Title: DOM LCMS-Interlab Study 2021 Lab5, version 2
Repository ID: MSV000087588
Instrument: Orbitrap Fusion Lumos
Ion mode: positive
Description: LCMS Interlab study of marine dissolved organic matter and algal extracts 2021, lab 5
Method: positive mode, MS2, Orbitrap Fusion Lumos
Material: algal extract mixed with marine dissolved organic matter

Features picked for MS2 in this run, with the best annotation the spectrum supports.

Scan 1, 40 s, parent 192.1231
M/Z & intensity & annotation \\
58.0650 & 5 & C3H8N+ \\
71.0489 & 7 & C4H7O+ \\
73.0281 & 5 & C3H5O2+ \\
73.0519 & 5 &  \\
74.0597 & 44 & C3H8NO+ \\
83.0488 & 6 & C5H7O+ \\
85.0281 & 7 & C4H5O2+ \\
86.0598 & 6 & C4H8NO+ \\
88.0754 & 32 & C4H10NO+ \\
98.0597 & 16 & C5H8NO+ \\
99.0438 & 15 & C5H7O2+ \\
100.0754 & 9 & C5H10NO+ \\
102.0547 & 7 & C4H8NO2+ \\
104.1067 & 100 & C5H14NO+ \\
112.0754 & 10 & C6H10NO+ \\
114.0911 & 5 & C6H12NO+ \\
118.0860 & 25 & C5H12NO2+ \\
132.1017 & 12 & C6H14NO2+ \\
142.0860 & 6 & C7H12NO2+ \\
160.0966 & 7 & C7H14NO3+ \\
174.1122 & 18 & C8H16NO3+ \\
192.1228 & 82 & C8H18NO4+ precursor \\
Interpretation: Composition C8H18NO4+; not identified further. (p = 0.99)

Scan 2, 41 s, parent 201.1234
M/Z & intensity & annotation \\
55.0541 & 3 &  \\
56.0493 & 3 & C3H6N+ \\
67.0540 & 3 & C5H7+ \\
70.0648 & 6 & C4H8N+ \\
72.0805 & 3 & C4H10N+ \\
83.0488 & 4 & C5H7O+ \\
84.0440 & 4 & C4H6NO+ \\
93.0696 & 5 & C7H9+ \\
95.0489 & 4 & C6H7O+ \\
98.9839 & 6 &  \\
111.0437 & 4 & C6H7O2+ \\
114.0911 & 4 & C6H12NO+ \\
137.0707 & 12 & C7H9N2O+ \\
139.0387 & 4 &  \\
150.0785 & 7 &  \\
155.0813 & 3 & C7H11N2O2+ \\
155.1177 & 4 & C8H15N2O+ \\
165.1019 & 3 &  \\
168.0893 & 3 &  \\
183.1125 & 5 & C9H15N2O2+ \\
186.0996 & 78 &  \\
201.1231 & 100 & C9H17N2O3+ precursor \\
Interpretation: Composition C9H17N2O3+; not identified further. (p = 1.00)

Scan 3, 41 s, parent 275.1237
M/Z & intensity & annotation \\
110.0600 & 1 & C6H8NO+ \\
122.0599 & 1 & C7H8NO+ \\
126.0549 & 1 & C6H8NO2+ \\
140.0705 & 2 & C7H10NO2+ \\
152.0580 & 2 & C7H8N2O2+• \\
152.0705 & 1 & C8H10NO2+ \\
167.0815 & 5 & C8H11N2O2+ \\
180.0654 & 1 & C9H10NO3+ \\
184.0603 & 2 & C8H10NO4+ \\
198.0760 & 1 & C9H12NO4+ \\
200.0791 & 14 & C8H12N2O4+• \\
201.0869 & 2 & C8H13N2O4+ \\
211.0713 & 3 & C9H11N2O4+ \\
212.0792 & 2 &  \\
213.0869 & 3 & C9H13N2O4+ \\
215.1027 & 2 & C9H15N2O4+ \\
227.1026 & 4 & C10H15N2O4+ \\
228.0740 & 2 & C9H12N2O5+• \\
229.0818 & 5 & C9H13N2O5+ \\
239.1026 & 2 & C11H15N2O4+ \\
260.1003 & 19 & C10H16N2O6+• \\
275.1237 & 100 & C11H19N2O6+ precursor \\
Interpretation: C11H19N2O6+; most likely C11H18N2O6 as [M+H]+. No structure assigned. (p = 0.99)

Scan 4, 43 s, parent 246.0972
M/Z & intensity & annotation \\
84.0441 & 4 & C4H6NO+ \\
98.0598 & 5 & C5H8NO+ \\
116.0704 & 4 & C5H10NO2+ \\
122.0599 & 7 & C7H8NO+ \\
122.0962 & 4 & C8H12N+ \\
124.0755 & 6 & C7H10NO+ \\
126.0548 & 6 & C6H8NO2+ \\
136.0756 & 7 & C8H10NO+ \\
140.0704 & 4 & C7H10NO2+ \\
146.0811 & 6 & C6H12NO3+ \\
152.0705 & 25 & C8H10NO2+ \\
154.0862 & 10 & C8H12NO2+ \\
164.0705 & 6 & C9H10NO2+ \\
168.0654 & 7 & C8H10NO3+ \\
172.0603 & 5 & C7H10NO4+ \\
182.0811 & 11 & C9H12NO3+ \\
198.0759 & 5 & C9H12NO4+ \\
200.0917 & 31 & C9H14NO4+ \\
210.0760 & 14 & C10H12NO4+ \\
228.0867 & 4 & C10H14NO5+ \\
231.0736 & 4 & C9H13NO6+• \\
246.0973 & 100 & C10H16NO6+ precursor \\
Interpretation: Composition C10H16NO6+; not identified further. (p = 1.00)

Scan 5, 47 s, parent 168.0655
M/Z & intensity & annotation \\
55.0541 & 12 & C4H7+ \\
69.0696 & 22 & C5H9+ \\
70.0649 & 17 & C4H8N+ \\
80.0492 & 16 & C5H6N+ \\
81.0333 & 16 & C5H5O+ \\
94.0649 & 19 & C6H8N+ \\
96.0441 & 84 & C5H6NO+ \\
98.0598 & 68 & C5H8NO+ \\
108.0442 & 19 & C6H6NO+ \\
110.0962 & 91 &  \\
122.0235 & 15 & C6H4NO2+ \\
122.0599 & 26 & C7H8NO+ \\
124.0391 & 15 & C6H6NO2+ \\
126.0548 & 97 & C6H8NO2+ \\
130.9817 & 57 &  \\
136.0392 & 12 & C7H6NO2+ \\
138.0548 & 58 & C7H8NO2+ \\
140.0341 & 21 & C6H6NO3+ \\
140.0705 & 20 & C7H10NO2+ \\
144.9973 & 43 &  \\
150.0548 & 20 & C8H8NO2+ \\
168.0654 & 100 & C8H10NO3+ precursor \\
Interpretation: Composition C8H10NO3+; not identified further. May be an in-source fragment. (p = 1.00)

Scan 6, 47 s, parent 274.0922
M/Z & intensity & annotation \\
84.0439 & 14 & C4H6NO+ \\
96.0438 & 24 & C5H6NO+ \\
98.0595 & 40 & C5H8NO+ \\
108.0438 & 9 & C6H6NO+ \\
109.0279 & 11 & C6H5O2+ \\
121.0278 & 28 & C7H5O2+ \\
124.0388 & 29 & C6H6NO2+ \\
126.0544 & 100 & C6H8NO2+ \\
138.0543 & 24 & C7H8NO2+ \\
140.0699 & 13 & C7H10NO2+ \\
150.0544 & 9 & C8H8NO2+ \\
166.0491 & 22 & C8H8NO3+ \\
167.0332 & 13 & C8H7O4+ \\
168.0647 & 48 & C8H10NO3+ \\
196.0596 & 19 & C9H10NO4+ \\
196.1113 & 18 &  \\
197.0436 & 11 & C9H9O5+ \\
212.0545 & 11 & C9H10NO5+ \\
214.0700 & 37 & C9H12NO5+ \\
230.0648 & 11 & C9H12NO6+ \\
256.0804 & 25 & C11H14NO6+ \\
274.0906 & 24 & C11H16NO7+ precursor \\
Interpretation: Composition C11H16NO7+; not identified further. (p = 1.00)

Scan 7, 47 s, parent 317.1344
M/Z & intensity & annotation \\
60.0442 & 25 & C2H6NO+ \\
82.0648 & 18 & C5H8N+ \\
83.0489 & 19 & C5H7O+ \\
98.0598 & 29 & C5H8NO+ \\
110.0598 & 40 & C6H8NO+ \\
127.0153 & 16 &  \\
128.0704 & 30 & C6H10NO2+ \\
134.0390 & 16 &  \\
134.0598 & 41 & C8H8NO+ \\
135.0439 & 52 & C8H7O2+ \\
136.0755 & 19 & C8H10NO+ \\
152.0704 & 28 & C8H10NO2+ \\
180.0653 & 43 & C9H10NO3+ \\
181.0493 & 44 & C9H9O4+ \\
198.0759 & 33 & C9H12NO4+ \\
221.0917 & 24 & C11H13N2O3+ \\
239.1026 & 26 & C11H15N2O4+ \\
240.0863 & 16 & C11H14NO5+ \\
257.1131 & 41 & C11H17N2O5+ \\
281.1133 & 25 & C13H17N2O5+ \\
299.1239 & 76 & C13H19N2O6+ \\
317.1342 & 100 & C13H21N2O7+ precursor \\
Interpretation: Composition C13H21N2O7+; not identified further. (p = 1.00)

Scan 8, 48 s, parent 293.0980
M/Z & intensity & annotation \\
60.0442 & 3 & C2H6NO+ \\
74.0598 & 5 & C3H8NO+ \\
86.0598 & 9 & C4H8NO+ \\
88.0391 & 8 & C3H6NO2+ \\
102.0547 & 3 & C4H8NO2+ \\
114.0548 & 11 & C5H8NO2+ \\
132.0654 & 72 & C5H10NO3+ \\
160.0604 & 100 & C6H10NO4+ (*CCN(CC(=O)O)CC(=O)O) \\
189.9962 & 3 &  \\
247.0925 & 3 & C9H15N2O6+ \\
275.1029 & 4 &  \\
293.0977 & 7 & C10H17N2O8+ precursor \\
Interpretation: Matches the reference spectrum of EDTA. Formula C10H16N2O8, ion [M+H]+, structure O=C(O)CN(CCN(CC(=O)O)CC(=O)O)CC(=O)O.

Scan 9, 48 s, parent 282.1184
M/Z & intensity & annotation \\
69.0332 & 21 & C4H5O+ \\
81.0332 & 16 & C5H5O+ \\
85.0281 & 25 & C4H5O2+ \\
96.0441 & 11 &  \\
97.0281 & 71 & C5H5O2+ \\
99.0438 & 20 & C5H7O2+ \\
103.0386 & 17 & C4H7O3+ \\
109.0282 & 23 & C6H5O2+ \\
111.0437 & 11 & C6H7O2+ \\
115.0386 & 14 & C5H7O3+ \\
126.0546 & 22 &  \\
127.0387 & 100 & C6H7O3+ \\
134.0962 & 64 &  \\
138.0547 & 21 &  \\
187.0598 & 97 & C8H11O5+ \\
197.0440 & 14 & C9H9O5+ \\
205.0704 & 25 & C8H13O6+ \\
211.1354 & 20 &  \\
229.0703 & 18 & C10H13O6+ \\
233.0654 & 11 & C9H13O7+ \\
264.0864 & 23 &  \\
282.1164 & 19 & C10H20NO8+ precursor \\
Interpretation: Composition C10H20NO8+; not identified further. (p = 0.99)

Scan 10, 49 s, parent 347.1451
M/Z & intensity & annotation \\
60.0443 & 4 & C2H6NO+ \\
84.0442 & 4 & C4H6NO+ \\
110.0600 & 5 & C6H8NO+ \\
111.0439 & 4 & C6H7O2+ \\
126.0549 & 5 & C6H8NO2+ \\
134.0599 & 4 & C8H8NO+ \\
135.0437 & 6 & C8H7O2+ \\
138.0549 & 8 & C7H8NO2+ \\
152.0704 & 4 & C8H10NO2+ \\
168.0656 & 4 & C8H10NO3+ \\
180.0657 & 4 & C9H10NO3+ \\
181.0494 & 6 & C9H9O4+ \\
211.1079 & 5 & C10H15N2O3+ \\
244.1053 & 4 & C10H16N2O5+• \\
255.0976 & 7 & C11H15N2O5+ \\
269.1133 & 5 & C12H17N2O5+ \\
287.1248 & 4 &  \\
288.1314 & 9 & C12H20N2O6+• \\
314.1107 & 5 & C13H18N2O7+• \\
329.1138 & 5 &  \\
329.1348 & 11 & C14H21N2O7+ \\
347.1450 & 100 & C14H23N2O8+ precursor \\
Interpretation: C14H23N2O8+; most likely C14H22N2O8 as [M+H]+. No structure assigned. (p = 0.83)

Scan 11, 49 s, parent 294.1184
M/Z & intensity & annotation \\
60.0441 & 40 & C2H6NO+ \\
84.0440 & 30 & C4H6NO+ \\
98.0596 & 24 & C5H8NO+ \\
110.0596 & 33 & C6H8NO+ \\
120.0232 & 29 &  \\
126.0546 & 62 & C6H8NO2+ \\
128.0701 & 26 & C6H10NO2+ \\
132.0650 & 58 & C5H10NO3+ \\
133.0685 & 50 &  \\
134.0388 & 46 &  \\
135.0435 & 62 & C8H7O2+ \\
138.0545 & 100 & C7H8NO2+ \\
144.0650 & 26 & C6H10NO3+ \\
160.0600 & 64 & C6H10NO4+ \\
161.0633 & 86 &  \\
168.0650 & 24 & C8H10NO3+ \\
181.0490 & 45 & C9H9O4+ \\
198.0755 & 23 & C9H12NO4+ \\
258.0964 & 59 & C11H16NO6+ \\
276.0861 & 27 &  \\
276.1066 & 64 & C11H18NO7+ \\
276.1231 & 23 &  \\
Interpretation: C11H20NO8+; most likely C11H19NO8 as [M+H]+. No structure assigned. (p = 0.97)

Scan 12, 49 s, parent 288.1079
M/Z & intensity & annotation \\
60.0442 & 54 & C2H6NO+ \\
98.0598 & 33 & C5H8NO+ \\
110.0599 & 29 & C6H8NO+ \\
111.0438 & 35 & C6H7O2+ \\
116.0340 & 24 & C4H6NO3+ \\
121.0282 & 100 & C7H5O2+ \\
124.0391 & 26 & C6H6NO2+ \\
126.0547 & 37 & C6H8NO2+ \\
136.0391 & 24 & C7H6NO2+ \\
138.0549 & 28 & C7H8NO2+ \\
140.0705 & 23 & C7H10NO2+ \\
150.0548 & 26 & C8H8NO2+ \\
151.0387 & 26 & C8H7O3+ \\
152.0706 & 25 & C8H10NO2+ \\
166.0498 & 23 & C8H8NO3+ \\
168.0653 & 28 & C8H10NO3+ \\
181.0493 & 28 & C9H9O4+ \\
182.0445 & 29 & C8H8NO4+ \\
196.0603 & 24 & C9H10NO4+ \\
210.0758 & 23 & C10H12NO4+ \\
228.0862 & 34 & C10H14NO5+ \\
288.1068 & 74 & C12H18NO7+ precursor \\
Interpretation: Composition C12H18NO7+; not identified further. (p = 1.00)
